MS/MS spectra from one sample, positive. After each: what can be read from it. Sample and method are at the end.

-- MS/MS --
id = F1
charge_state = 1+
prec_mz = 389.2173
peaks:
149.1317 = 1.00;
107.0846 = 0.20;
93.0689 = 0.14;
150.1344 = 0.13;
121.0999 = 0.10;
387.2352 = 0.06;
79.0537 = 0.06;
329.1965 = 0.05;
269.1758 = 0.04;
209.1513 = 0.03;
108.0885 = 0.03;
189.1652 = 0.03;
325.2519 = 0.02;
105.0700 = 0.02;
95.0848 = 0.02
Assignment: Likely formula C19H32O8 ([M+H]+, ion C19H33O8+). (p = 0.98). It comes off at 4.0 min.
Assigned peaks: m/z 149.1317 C11H17+ | m/z 121.0999 C9H13+ | m/z 107.0846 C8H11+ | m/z 93.0689 C7H9+ | m/z 79.0537 C6H7+

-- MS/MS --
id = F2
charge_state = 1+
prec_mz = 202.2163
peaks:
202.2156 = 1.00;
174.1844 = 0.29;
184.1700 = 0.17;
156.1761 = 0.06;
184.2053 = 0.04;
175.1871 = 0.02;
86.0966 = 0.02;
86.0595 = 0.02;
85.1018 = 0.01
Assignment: Likely formula C12H27NO ([M+H]+, ion C12H28NO+). (p = 0.97). It comes off at 3.3 min.
Assigned peaks: m/z 202.2156 C12H28NO+ precursor | m/z 184.2053 C12H26N+ (H2O lost) | m/z 174.1844 C10H24NO+ (C2H4 lost) | m/z 86.0966 C5H12N+ (C7H16O lost) | m/z 85.1018 C6H13+ (C6H15NO lost)
Possible structures for C12H27NO [M+H]+ (probability): 1-(nonylamino)propan-2-ol, CCCCCCCCCNCC(C)O (30%) | 2-(nonylamino)propan-1-ol, CCCCCCCCCNC(C)CO (3%) | none of these (67%)

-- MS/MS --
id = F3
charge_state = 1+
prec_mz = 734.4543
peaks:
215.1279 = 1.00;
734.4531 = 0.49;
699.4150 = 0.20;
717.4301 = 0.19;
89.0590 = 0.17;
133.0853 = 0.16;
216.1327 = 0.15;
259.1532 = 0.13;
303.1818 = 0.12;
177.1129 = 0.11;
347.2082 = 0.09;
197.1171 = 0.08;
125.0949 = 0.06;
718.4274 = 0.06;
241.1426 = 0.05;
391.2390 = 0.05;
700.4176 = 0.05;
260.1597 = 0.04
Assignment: Likely formula C33H64O16 ([M+NH4]+, ion C33H68NO16+). (p = 0.93). It comes off at 3.0 min.
Assigned peaks: m/z 734.4531 C33H68NO16+ precursor | m/z 699.4150 C33H63O15+ (H2O + NH3 lost) | m/z 391.2390 C30H31+ | m/z 303.1818 C18H25NO3+• | m/z 259.1532 C13H23O5+ | m/z 241.1426 C13H21O4+ | m/z 215.1279 C11H19O4+ | m/z 197.1171 C11H17O3+ | m/z 133.0853 C6H13O3+ | m/z 125.0949 C8H13O+ | m/z 89.0590 C4H9O2+
Possible structures for C33H64O16 [M+NH4]+ (probability): O=C(O)CCCCCCCC(=O)OCCOCCOCCOCCOCCOCCOCCOCCOCCOCCOCCOCCO (in silico) (19%) | none of these (81%)

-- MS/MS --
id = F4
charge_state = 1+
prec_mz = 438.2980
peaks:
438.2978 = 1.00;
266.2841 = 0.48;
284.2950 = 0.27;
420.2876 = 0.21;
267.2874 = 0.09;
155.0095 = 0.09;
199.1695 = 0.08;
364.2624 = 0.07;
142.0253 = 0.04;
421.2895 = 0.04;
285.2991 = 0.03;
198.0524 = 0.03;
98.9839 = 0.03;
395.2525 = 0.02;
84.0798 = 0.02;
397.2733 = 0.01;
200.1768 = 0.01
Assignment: C21H44NO6P, [M+H]+: LPE O-16:1 or an isomer (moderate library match). Double-bond position and branching are not determined. It comes off at 4.9 min.
Assigned peaks: m/z 438.2978 C21H45NO6P+ precursor | m/z 420.2876 C21H43NO5P+ (H2O lost) | m/z 284.2950 C18H38NO+ (C3H7O5P lost) | m/z 266.2841 C18H36N+ (C3H9O6P lost) | m/z 198.0524 C5H13NO5P+ | m/z 155.0095 C3H8O5P+ | m/z 142.0253 C2H9NO4P+ | m/z 98.9839 H4O4P+ | m/z 84.0798 C5H10N+

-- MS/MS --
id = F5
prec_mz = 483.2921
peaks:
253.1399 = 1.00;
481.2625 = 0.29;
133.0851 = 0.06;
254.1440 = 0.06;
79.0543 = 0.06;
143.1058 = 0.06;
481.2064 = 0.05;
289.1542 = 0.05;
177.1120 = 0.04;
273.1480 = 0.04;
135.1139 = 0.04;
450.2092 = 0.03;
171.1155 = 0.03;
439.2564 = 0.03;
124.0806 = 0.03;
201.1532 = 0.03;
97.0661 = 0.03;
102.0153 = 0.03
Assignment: Unknown. It comes off at 3.2 min.

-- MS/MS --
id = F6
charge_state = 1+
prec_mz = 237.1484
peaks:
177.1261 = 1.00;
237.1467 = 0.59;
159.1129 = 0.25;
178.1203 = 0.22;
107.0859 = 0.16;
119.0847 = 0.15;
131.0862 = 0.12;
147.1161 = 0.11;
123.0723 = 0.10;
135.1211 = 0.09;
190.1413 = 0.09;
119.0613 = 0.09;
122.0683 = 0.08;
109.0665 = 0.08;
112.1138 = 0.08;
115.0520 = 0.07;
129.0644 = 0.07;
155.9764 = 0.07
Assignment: Composition C14H21O3+; not identified further. (p = 0.99). It comes off at 3.4 min.
Assigned peaks: m/z 237.1467 C14H21O3+ precursor | m/z 177.1261 C12H17O+ (C2H4O2 lost) | m/z 147.1161 C11H15+ (C3H6O3 lost) | m/z 119.0847 C9H11+ (C5H10O3 lost) | m/z 107.0859 C8H11+ (C6H10O3 lost)

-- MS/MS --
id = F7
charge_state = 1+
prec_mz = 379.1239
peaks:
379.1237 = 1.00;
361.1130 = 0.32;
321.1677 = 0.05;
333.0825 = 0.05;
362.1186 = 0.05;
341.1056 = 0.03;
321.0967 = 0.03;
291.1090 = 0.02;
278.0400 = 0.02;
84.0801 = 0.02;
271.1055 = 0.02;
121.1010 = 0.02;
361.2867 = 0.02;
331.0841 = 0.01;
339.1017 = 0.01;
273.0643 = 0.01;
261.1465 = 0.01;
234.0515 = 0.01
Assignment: [M+H]+ of C17H16F6N2O: mefloquine, OC(c1cc(C(F)(F)F)nc2c(C(F)(F)F)cccc12)C1CCCCN1. (p = 0.91). It comes off at 3.5 min.
Assigned peaks: m/z 379.1237 C17H17F6N2O+ precursor | m/z 361.1130 C17H15F6N2+ (H2O lost) | m/z 341.1056 C17H14F5N2+ (H3FO lost) | m/z 333.0825 C15H11F6N2+ (C2H6O lost) | m/z 331.0841 C15H12F5N2O+ (C2H5F lost) | m/z 291.1090 C16H14F3N2+ (CH3F3O lost) | m/z 278.0400 C12H6F6N+ (C5H11NO lost) | m/z 271.1055 C13H14F3N2O+ (C4H3F3 lost) | m/z 84.0801 C5H10N+ tetrahydropyridinium (piperidine type)
Possible structures for C17H16F6N2O [M+H]+ (probability): mefloquine, OC(c1cc(C(F)(F)F)nc2c(C(F)(F)F)cccc12)C1CCCCN1 (91%) | none of these (9%)

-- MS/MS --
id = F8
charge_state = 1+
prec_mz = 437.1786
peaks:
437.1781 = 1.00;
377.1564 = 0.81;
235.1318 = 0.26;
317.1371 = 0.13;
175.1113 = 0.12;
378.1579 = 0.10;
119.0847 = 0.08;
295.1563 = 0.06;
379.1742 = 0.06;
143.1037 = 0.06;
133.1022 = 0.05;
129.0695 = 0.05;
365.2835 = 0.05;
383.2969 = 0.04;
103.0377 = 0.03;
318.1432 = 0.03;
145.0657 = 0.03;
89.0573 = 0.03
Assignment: Likely formula C20H30O9 ([M+Na]+, ion C20H30NaO9+). (p = 0.96). It comes off at 3.2 min.
Assigned peaks: m/z 437.1781 C20H30NaO9+ precursor | m/z 379.1742 C20H27O7+ (H3NaO2 lost) | m/z 377.1564 C18H26NaO7+ (C2H4O2 lost) | m/z 317.1371 C18H21O5+ (C2H9NaO4 lost) | m/z 235.1318 C14H19O3+ | m/z 175.1113 C12H15O+ | m/z 129.0695 C10H9+ | m/z 119.0847 C9H11+
Possible structures for C20H30O9 [M+Na]+ (probability): C=C(CCOC(C)=O)CC1CC(OC(C)=O)C(OC(C)=O)C(CCOC(C)=O)O1 (11%) | CC(=O)OC(C)CC(CC(CC1CC2CC(CC(=O)O2)O1)OC(C)=O)OC(C)=O (in silico) (9%) | CC(=O)OC(C)CC(CC(CC1CC(OC(C)=O)C=CO1)OC(C)=O)OC(C)=O (in silico) (5%) | C=CC(CC(COC(C)=O)OC(C)=O)OC(C=C)CC(COC(C)=O)OC(C)=O (4%) | none of these (71%)

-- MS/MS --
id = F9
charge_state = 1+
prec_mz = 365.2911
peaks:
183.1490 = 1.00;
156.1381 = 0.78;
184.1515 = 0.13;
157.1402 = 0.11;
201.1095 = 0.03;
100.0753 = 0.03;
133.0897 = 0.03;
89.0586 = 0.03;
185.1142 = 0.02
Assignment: Composition C20H37N4O2+; not identified further. (p = 0.97). It comes off at 2.8 min.
Assigned peaks: m/z 183.1490 C10H19N2O+ (C10H18N2O lost) | m/z 156.1381 C9H18NO+

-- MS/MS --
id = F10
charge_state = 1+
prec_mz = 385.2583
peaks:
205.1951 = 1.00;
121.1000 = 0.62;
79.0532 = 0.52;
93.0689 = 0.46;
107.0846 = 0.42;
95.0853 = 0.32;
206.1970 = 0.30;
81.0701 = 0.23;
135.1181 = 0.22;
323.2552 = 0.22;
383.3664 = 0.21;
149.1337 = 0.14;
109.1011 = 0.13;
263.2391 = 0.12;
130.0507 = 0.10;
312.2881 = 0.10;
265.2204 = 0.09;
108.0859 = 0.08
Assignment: Composition C21H37O6+; not identified further. (p = 0.93). It comes off at 5.4 min.
Assigned peaks: m/z 205.1951 C15H25+ (C6H12O6 lost) | m/z 121.1000 C9H13+ | m/z 109.1011 C8H13+ | m/z 107.0846 C8H11+ | m/z 95.0853 C7H11+ | m/z 93.0689 C7H9+ | m/z 81.0701 C6H9+ | m/z 79.0532 C6H7+

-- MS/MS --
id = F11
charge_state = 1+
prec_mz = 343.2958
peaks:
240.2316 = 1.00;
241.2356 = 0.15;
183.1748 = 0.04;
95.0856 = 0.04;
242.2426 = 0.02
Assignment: Composition C19H39N2O3+; not identified further. Class: Carboxylic acids and derivatives. (p = 1.00). It comes off at 3.6 min.
Assigned peaks: m/z 240.2316 C15H30NO+ (C4H9NO2 lost)

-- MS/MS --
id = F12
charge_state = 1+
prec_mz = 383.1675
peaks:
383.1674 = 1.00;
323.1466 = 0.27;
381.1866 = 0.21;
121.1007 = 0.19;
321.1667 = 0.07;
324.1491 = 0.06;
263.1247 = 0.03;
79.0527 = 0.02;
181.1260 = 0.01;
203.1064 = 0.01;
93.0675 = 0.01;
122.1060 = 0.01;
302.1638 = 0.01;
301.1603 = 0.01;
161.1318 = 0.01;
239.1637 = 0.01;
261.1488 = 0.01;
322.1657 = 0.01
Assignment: Likely formula C17H28O8 ([M+Na]+, ion C17H28NaO8+). Class: Carboxylic acids and derivatives. (p = 0.97). It comes off at 3.4 min.
Assigned peaks: m/z 383.1674 C17H28NaO8+ precursor | m/z 323.1466 C15H24NaO6+ (C2H4O2 lost) | m/z 321.1667 C16H26NaO5+ (CH2O3 lost) | m/z 301.1603 C13H26NaO6+ (C4H2O2 lost) | m/z 263.1247 C13H20NaO4+ (C4H8O4 lost) | m/z 203.1064 C13H15O2+ (C4H13NaO6 lost) | m/z 121.1007 C9H13+
Possible structures for C17H28O8 [M+Na]+ (probability): 4,6,8-triacetyloxynonan-2-yl acetate, CC(=O)OC(C)CC(CC(CC(C)OC(C)=O)OC(C)=O)OC(C)=O (25%) | [5-acetyloxy-3,3-bis(2-acetyloxyethyl)pentyl] acetate, CC(=O)OCCC(CCOC(C)=O)(CCOC(C)=O)CCOC(C)=O (23%) | [(2R,3R,4R,5S)-3,4,5-triacetyloxynonan-2-yl] acetate, CCCCC(OC(C)=O)C(OC(C)=O)C(OC(C)=O)C(C)OC(C)=O (8%) | none of these (44%)

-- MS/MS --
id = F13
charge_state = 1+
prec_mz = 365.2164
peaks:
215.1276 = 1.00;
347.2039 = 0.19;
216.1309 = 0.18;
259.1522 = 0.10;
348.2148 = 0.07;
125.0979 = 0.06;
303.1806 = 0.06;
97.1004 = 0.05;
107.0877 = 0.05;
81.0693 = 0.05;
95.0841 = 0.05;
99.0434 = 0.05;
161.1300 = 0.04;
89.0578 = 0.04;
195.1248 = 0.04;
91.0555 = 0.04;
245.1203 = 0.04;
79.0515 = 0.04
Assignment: Likely formula C17H32O8 ([M+H]+, ion C17H33O8+). (p = 0.94). It comes off at 2.9 min.
Assigned peaks: m/z 347.2039 C17H31O7+ (H2O lost) | m/z 303.1806 C15H27O6+ (C2H6O2 lost) | m/z 259.1522 C13H23O5+ (C4H10O3 lost) | m/z 215.1276 C11H19O4+ (C6H14O4 lost) | m/z 99.0434 C5H7O2+ | m/z 97.1004 C7H13+ | m/z 81.0693 C6H9+
Possible structures for C17H32O8 [M+H]+ (probability): O=C(O)CCCCCCCC(=O)OCCOCCOCCOCCO (in silico) (20%) | bis[2-(2-hydroxyethoxy)ethyl] nonanedioate, O=C(CCCCCCCC(=O)OCCOCCO)OCCOCCO (3%) | none of these (77%)

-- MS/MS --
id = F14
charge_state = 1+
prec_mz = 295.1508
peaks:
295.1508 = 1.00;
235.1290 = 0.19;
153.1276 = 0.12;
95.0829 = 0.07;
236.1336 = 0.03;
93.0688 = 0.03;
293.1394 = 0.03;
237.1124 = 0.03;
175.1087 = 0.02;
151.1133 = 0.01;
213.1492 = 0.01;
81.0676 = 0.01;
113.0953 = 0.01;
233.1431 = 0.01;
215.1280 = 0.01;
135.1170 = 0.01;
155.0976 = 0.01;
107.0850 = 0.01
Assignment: Likely formula C14H24O5 ([M+Na]+, ion C14H24NaO5+). (p = 0.93). It comes off at 3.3 min.
Assigned peaks: m/z 295.1508 C14H24NaO5+ precursor | m/z 235.1290 C12H20NaO3+ (C2H4O2 lost) | m/z 215.1280 C11H19O4+ (C3H5NaO lost) | m/z 175.1087 C10H16NaO+ (C4H8O4 lost) | m/z 153.1276 C10H17O+ (C4H7NaO4 lost) | m/z 135.1170 C10H15+ (C4H9NaO5 lost) | m/z 113.0953 C7H13O+ (C7H11NaO4 lost) | m/z 93.0688 C7H9+
Possible structures for C14H24O5 [M+Na]+ (probability): CC(=O)OC1CC(C(C)(C)O)C(OC(C)=O)CC1C (32%) | CC(=O)OCC(C)C1OCC(OC(C)=O)C(C)C1C (5%) | CCC1(C(C)C)OC(OC(C)=O)C(OC(C)=O)C1C (5%) | [(3R,4S)-2-acetyloxy-4,5,5-triethyloxolan-3-yl] acetate, CCC1C(OC(C)=O)C(OC(C)=O)OC1(CC)CC (4%) | none of these (54%)

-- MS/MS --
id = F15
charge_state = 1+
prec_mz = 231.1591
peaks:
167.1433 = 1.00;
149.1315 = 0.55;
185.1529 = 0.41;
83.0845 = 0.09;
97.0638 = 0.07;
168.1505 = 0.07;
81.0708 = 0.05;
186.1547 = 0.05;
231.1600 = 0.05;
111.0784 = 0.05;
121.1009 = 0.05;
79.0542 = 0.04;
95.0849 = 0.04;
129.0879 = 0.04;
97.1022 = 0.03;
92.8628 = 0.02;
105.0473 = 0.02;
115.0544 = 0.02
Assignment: Likely formula C12H22O4 ([M+H]+, ion C12H23O4+). (p = 0.95). It comes off at 3.2 min.
Assigned peaks: m/z 231.1600 C12H23O4+ precursor | m/z 185.1529 C11H21O2+ (CH2O2 lost) | m/z 167.1433 C11H19O+ (CH2O2 + H2O lost) | m/z 149.1315 C11H17+ (CH6O4 lost) | m/z 121.1009 C9H13+ (C3H10O4 lost) | m/z 97.0638 C6H9O+ (C6H14O3 lost) | m/z 83.0845 C6H11+ (C6H12O4 lost) | m/z 79.0542 C6H7+ (C6H16O4 lost)
Possible structures for C12H22O4 [M+H]+ (probability): Dodecanedioic acid, O=C(O)CCCCCCCCCCC(=O)O (38%) | none of these (62%)

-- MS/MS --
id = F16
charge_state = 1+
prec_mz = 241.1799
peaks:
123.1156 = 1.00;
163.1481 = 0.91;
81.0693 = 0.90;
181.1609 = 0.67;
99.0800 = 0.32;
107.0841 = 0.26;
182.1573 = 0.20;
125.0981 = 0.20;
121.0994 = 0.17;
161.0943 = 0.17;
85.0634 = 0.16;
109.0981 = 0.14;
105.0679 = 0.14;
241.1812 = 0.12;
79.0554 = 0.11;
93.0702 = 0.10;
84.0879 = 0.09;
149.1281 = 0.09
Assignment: Composition C14H25O3+; not identified further. May be an in-source fragment. (p = 0.96). It comes off at 3.9 min.
Assigned peaks: m/z 241.1812 C14H25O3+ precursor | m/z 163.1481 C12H19+ (C2H6O3 lost) | m/z 123.1156 C9H15+ (C5H10O3 lost) | m/z 99.0800 C6H11O+ (C8H14O2 lost) | m/z 93.0702 C7H9+ (C7H16O3 lost) | m/z 81.0693 C6H9+ (C8H16O3 lost)

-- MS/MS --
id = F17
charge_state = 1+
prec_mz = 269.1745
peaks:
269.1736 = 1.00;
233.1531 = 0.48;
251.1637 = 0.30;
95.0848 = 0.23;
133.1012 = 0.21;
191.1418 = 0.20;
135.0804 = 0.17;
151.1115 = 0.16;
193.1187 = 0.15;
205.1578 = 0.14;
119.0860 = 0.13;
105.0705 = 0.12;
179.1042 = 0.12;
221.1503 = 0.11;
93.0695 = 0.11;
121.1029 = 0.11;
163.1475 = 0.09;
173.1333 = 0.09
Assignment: Likely formula C15H24O4 ([M+H]+, ion C15H25O4+). (p = 0.85). It comes off at 2.4 min.
Assigned peaks: m/z 269.1736 C15H25O4+ precursor | m/z 251.1637 C15H23O3+ (H2O lost) | m/z 233.1531 C15H21O2+ (2 H2O lost) | m/z 205.1578 C14H21O+ (CH2O2 + H2O lost) | m/z 191.1418 C13H19O+ (C2H6O3 lost) | m/z 163.1475 C12H19+ (C3H6O4 lost) | m/z 151.1115 C10H15O+ (C5H10O3 lost) | m/z 135.0804 C9H11O+ (C6H14O3 lost) | m/z 133.1012 C10H13+ (C5H12O4 lost) | m/z 119.0860 C9H11+ (C6H14O4 lost) | m/z 105.0705 C8H9+ (C7H16O4 lost) | m/z 95.0848 C7H11+ (C8H14O4 lost) | m/z 93.0695 C7H9+ (C8H16O4 lost)
Possible structures for C15H24O4 [M+H]+ (probability): Deoxydihydro-artemisinin, CC1CCC2C(C)C(O)OC3OC4(C)CCC1C32O4 (10%) | CC1CCC2C(C)COC3OC4(C)CCC1C32OO4 (3%) | none of these (87%)

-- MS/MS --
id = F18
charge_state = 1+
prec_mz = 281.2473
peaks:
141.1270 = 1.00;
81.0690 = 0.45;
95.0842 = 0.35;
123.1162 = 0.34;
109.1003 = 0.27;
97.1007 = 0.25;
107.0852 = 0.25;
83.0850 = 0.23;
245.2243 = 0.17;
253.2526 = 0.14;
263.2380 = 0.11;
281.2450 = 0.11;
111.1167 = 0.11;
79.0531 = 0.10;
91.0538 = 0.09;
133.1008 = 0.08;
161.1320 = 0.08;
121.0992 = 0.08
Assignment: Composition C18H33O2+; not identified further. (p = 1.00). It comes off at 5.6 min.
Assigned peaks: m/z 281.2450 C18H33O2+ precursor | m/z 253.2526 C17H33O+ (CO lost) | m/z 141.1270 C9H17O+ (C9H16O lost) | m/z 133.1008 C10H13+ (C8H20O2 lost) | m/z 123.1162 C9H15+ (C9H18O2 lost) | m/z 111.1167 C8H15+ (C10H18O2 lost) | m/z 109.1003 C8H13+ (C10H20O2 lost) | m/z 107.0852 C8H11+ (C10H22O2 lost) | m/z 97.1007 C7H13+ (C11H20O2 lost) | m/z 91.0538 C7H7+ (C11H26O2 lost) | m/z 83.0850 C6H11+ (C12H22O2 lost) | m/z 81.0690 C6H9+ | m/z 79.0531 C6H7+

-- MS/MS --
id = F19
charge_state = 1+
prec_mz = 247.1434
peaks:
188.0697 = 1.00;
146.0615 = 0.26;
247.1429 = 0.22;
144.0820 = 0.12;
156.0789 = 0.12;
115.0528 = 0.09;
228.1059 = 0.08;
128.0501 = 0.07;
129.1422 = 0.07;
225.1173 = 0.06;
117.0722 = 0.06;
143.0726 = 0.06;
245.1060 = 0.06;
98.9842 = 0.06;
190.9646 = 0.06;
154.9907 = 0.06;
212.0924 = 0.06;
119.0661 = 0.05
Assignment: Composition C14H19N2O2+; not identified further. (p = 0.98). It comes off at 1.7 min.
Assigned peaks: m/z 247.1429 C14H19N2O2+ precursor | m/z 188.0697 C11H10NO2+ (C3H9N lost)

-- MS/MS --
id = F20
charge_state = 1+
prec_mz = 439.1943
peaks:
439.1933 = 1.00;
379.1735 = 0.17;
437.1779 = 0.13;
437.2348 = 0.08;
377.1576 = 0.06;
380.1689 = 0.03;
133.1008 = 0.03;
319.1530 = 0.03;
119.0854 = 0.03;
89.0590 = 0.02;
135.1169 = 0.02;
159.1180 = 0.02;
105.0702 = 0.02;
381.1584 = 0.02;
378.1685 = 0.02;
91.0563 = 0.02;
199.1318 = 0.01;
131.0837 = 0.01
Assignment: Likely formula C20H32O9 ([M+Na]+, ion C20H32NaO9+). (p = 0.93). It comes off at 3.2 min.
Assigned peaks: m/z 439.1933 C20H32NaO9+ precursor | m/z 379.1735 C20H27O7+ (H5NaO2 lost) | m/z 319.1530 C18H23O5+ (C2H9NaO4 lost) | m/z 199.1318 C11H19O3+ | m/z 135.1169 C10H15+ | m/z 133.1008 C10H13+ | m/z 119.0854 C9H11+ | m/z 105.0702 C8H9+ | m/z 89.0590 C4H9O2+

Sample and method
Organism or sample type: Homo sapiens
Acquired on: maXis
Study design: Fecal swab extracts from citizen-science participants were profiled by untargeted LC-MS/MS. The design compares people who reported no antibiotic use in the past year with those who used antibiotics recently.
Run details: material: feces (swab extract); method: RP C18 LC-MS/MS positive, maXis qTOF; extract: 90% ethanol
Data set: AMG 500 antibiotics 09222016
